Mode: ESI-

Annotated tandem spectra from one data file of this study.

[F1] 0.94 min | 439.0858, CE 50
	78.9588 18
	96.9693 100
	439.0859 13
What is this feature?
The ion is C12H24O15P-. Estimated probability 0.99.
Peak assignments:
m/z 439.0859 C12H24O15P- precursor
m/z 96.9693 H2O4P-
m/z 78.9588 O3P-

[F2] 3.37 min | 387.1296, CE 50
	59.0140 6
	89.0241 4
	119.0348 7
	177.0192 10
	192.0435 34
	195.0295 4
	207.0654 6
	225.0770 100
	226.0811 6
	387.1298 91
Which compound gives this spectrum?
C17H23O10-; most likely C17H24O10 as [M-H]-. No structure assigned. Estimated probability 0.95.
Peak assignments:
m/z 387.1298 C17H23O10- precursor
m/z 225.0770 C11H13O5-
m/z 207.0654 C11H11O4-
m/z 192.0435 C10H8O4-•
m/z 177.0192 C9H5O4-
m/z 119.0348 C4H7O4-
m/z 59.0140 C2H3O2-

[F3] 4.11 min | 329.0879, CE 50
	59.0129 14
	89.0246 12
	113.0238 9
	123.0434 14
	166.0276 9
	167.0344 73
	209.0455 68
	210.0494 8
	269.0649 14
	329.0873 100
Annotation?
The ion is C14H17O9-. Estimated probability 1.00.
Peak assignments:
m/z 329.0873 C14H17O9- precursor
m/z 209.0455 C10H9O5-
m/z 167.0344 C8H7O4-
m/z 166.0276 C8H6O4-•
m/z 113.0238 C5H5O3-
m/z 89.0246 C3H5O3-
m/z 59.0129 C2H3O2-

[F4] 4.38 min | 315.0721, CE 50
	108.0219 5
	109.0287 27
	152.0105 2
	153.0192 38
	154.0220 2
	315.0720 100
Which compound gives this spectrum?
C13H15O9-; most likely C13H16O9 as [M-H]-. No structure assigned. Estimated probability 0.96.
Possible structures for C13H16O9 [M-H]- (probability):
0.07 Protocatechuic acid 4-O-beta-glucoside, O=C(O)c1ccc(OC2OC(CO)C(O)C(O)C2O)c(O)c1
0.05 2,3-dihydroxybenzoic acid 3-O-glucoside, O=C(O)c1cccc(OC2OC(CO)C(O)C(O)C2O)c1O
0.04 1-(3,4-dihydroxybenzoyl)-glucopyranose, O=C(OC1OC(CO)C(O)C(O)C1O)c1ccc(O)c(O)c1
0.04 Protocatechuic acid 3-glucoside, O=C(O)c1ccc(O)c(OC2OC(CO)C(O)C(O)C2O)c1
0.80 other
Peak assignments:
m/z 315.0720 C13H15O9- precursor
m/z 153.0192 C7H5O4-
m/z 109.0287 C6H5O2-
m/z 108.0219 C6H4O2-•

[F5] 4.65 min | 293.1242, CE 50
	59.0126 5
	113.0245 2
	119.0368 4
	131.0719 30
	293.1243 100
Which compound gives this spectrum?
C12H21O8-; most likely C12H22O8 as [M-H]-. No structure assigned. Estimated probability 0.92.
Possible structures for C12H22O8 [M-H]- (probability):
0.11 CCCCC(O)C(=O)OCC1OC(O)C(O)C(O)C1O
0.05 (3,4,5,6-tetrahydroxyoxan-2-yl)methyl 5-hydroxyhexanoate, CC(O)CCCC(=O)OCC1OC(O)C(O)C(O)C1O
0.84 other
Peak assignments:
m/z 293.1243 C12H21O8- precursor
m/z 131.0719 C6H11O3-
m/z 113.0245 C5H5O3-

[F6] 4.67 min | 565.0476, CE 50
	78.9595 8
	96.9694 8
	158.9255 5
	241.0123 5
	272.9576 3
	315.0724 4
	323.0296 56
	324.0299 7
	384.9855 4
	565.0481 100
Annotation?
[M-H]- of Uridine diphosphate glucose (C15H24N2O17P2); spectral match. O=c1nc(O)ccn1C1OC(COP(=O)(O)OP(=O)(O)OC2OC(CO)C(O)C(O)C2O)C(O)C1O Isomers are not excluded.
Peak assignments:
m/z 565.0481 C15H23N2O17P2- precursor
m/z 384.9855 C9H11N2O11P2-
m/z 323.0296 C7H17O10P2-
m/z 241.0123 C6H10O8P-
m/z 96.9694 H2O4P-
m/z 78.9595 O3P-

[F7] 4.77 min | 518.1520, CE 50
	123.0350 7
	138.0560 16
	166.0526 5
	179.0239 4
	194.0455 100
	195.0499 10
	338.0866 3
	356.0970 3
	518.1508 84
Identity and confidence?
C21H28NO14-; most likely C21H29NO14 as [M-H]-. No structure assigned. Estimated probability 0.98.
Peak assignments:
m/z 518.1508 C21H28NO14- precursor
m/z 194.0455 C9H8NO4-
m/z 138.0560 C7H8NO2-

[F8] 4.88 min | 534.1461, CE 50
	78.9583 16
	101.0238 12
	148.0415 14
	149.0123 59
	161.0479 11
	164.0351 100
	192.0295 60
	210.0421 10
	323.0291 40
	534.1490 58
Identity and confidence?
C21H28NO15-; most likely C21H29NO15 as [M-H]-. No structure assigned. Estimated probability 0.93.
Possible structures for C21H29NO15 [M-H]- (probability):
0.06 DIBOA dihexose, COc1ccc2c(c1)OC(OC1OC(CO)C(O)C(OC3OC(CO)C(O)C(O)C3O)C1O)C(=O)N2O
0.04 COc1ccc2c(c1)OC(OC1OC(COC3OC(CO)C(O)C(O)C3O)C(O)C(O)C1O)C(=O)N2O (in silico)
0.03 COc1ccc2c(c1)OC(OC1OC(CO)C(O)C(O)C1O)C(=O)N2OC1OC(CO)C(O)C(O)C1O
0.03 DIMBOA + O-Hex-Hex, COc1ccc2c(c1)OC(OC1OC(CO)C(O)C(O)C1OC1OC(CO)C(O)C(O)C1O)C(=O)N2O (in silico)
0.84 other
Peak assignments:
m/z 534.1490 C21H28NO15- precursor
m/z 323.0291 C13H9NO9-•
m/z 192.0295 C9H6NO4-
m/z 164.0351 C8H6NO3-
m/z 161.0479 C9H7NO2-•
m/z 101.0238 C4H5O3-

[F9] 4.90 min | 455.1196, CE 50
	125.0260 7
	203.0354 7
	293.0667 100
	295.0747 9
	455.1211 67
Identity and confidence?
C20H23O12-; most likely C20H24O12 as [M-H]-. No structure assigned. Estimated probability 0.98.
Peak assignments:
m/z 455.1211 C20H23O12- precursor
m/z 293.0667 C14H13O7-
m/z 203.0354 C11H7O4-

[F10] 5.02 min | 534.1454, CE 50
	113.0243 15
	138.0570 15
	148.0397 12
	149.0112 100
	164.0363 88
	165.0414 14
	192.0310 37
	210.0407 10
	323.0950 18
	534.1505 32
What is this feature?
C21H28NO15-; most likely C21H29NO15 as [M-H]-. No structure assigned. Estimated probability 0.95.
Possible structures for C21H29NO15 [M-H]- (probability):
0.06 DIBOA dihexose, COc1ccc2c(c1)OC(OC1OC(CO)C(O)C(OC3OC(CO)C(O)C(O)C3O)C1O)C(=O)N2O
0.04 COc1ccc2c(c1)OC(OC1OC(COC3OC(CO)C(O)C(O)C3O)C(O)C(O)C1O)C(=O)N2O (in silico)
0.03 COc1ccc2c(c1)OC(OC1OC(CO)C(O)C(O)C1O)C(=O)N2OC1OC(CO)C(O)C(O)C1O
0.03 DIMBOA + O-Hex-Hex, COc1ccc2c(c1)OC(OC1OC(CO)C(O)C(O)C1OC1OC(CO)C(O)C(O)C1O)C(=O)N2O (in silico)
0.84 other
Peak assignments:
m/z 534.1505 C21H28NO15- precursor
m/z 210.0407 C9H8NO5-
m/z 192.0310 C9H6NO4-
m/z 148.0397 C8H6NO2-
m/z 138.0570 C7H8NO2-
m/z 113.0243 C5H5O3-

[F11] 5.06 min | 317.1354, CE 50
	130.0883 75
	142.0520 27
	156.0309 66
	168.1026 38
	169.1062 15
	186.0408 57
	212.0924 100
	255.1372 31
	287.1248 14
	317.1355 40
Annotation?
C13H21N2O7-; most likely C13H22N2O7 as [M-H]-. No structure assigned. Estimated probability 0.98.
Peak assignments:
m/z 317.1355 C13H21N2O7- precursor
m/z 287.1248 C12H19N2O6-
m/z 212.0924 C10H14NO4-
m/z 186.0408 C7H8NO5-
m/z 168.1026 C9H14NO2-
m/z 156.0309 C6H6NO4-
m/z 130.0883 C6H12NO2-

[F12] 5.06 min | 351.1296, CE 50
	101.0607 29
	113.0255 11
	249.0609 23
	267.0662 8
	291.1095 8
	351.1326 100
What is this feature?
The ion is C14H23O10-. Estimated probability 0.98.
Peak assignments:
m/z 351.1326 C14H23O10- precursor
m/z 291.1095 C12H19O8-
m/z 249.0609 C9H13O8-
m/z 101.0607 C5H9O2-
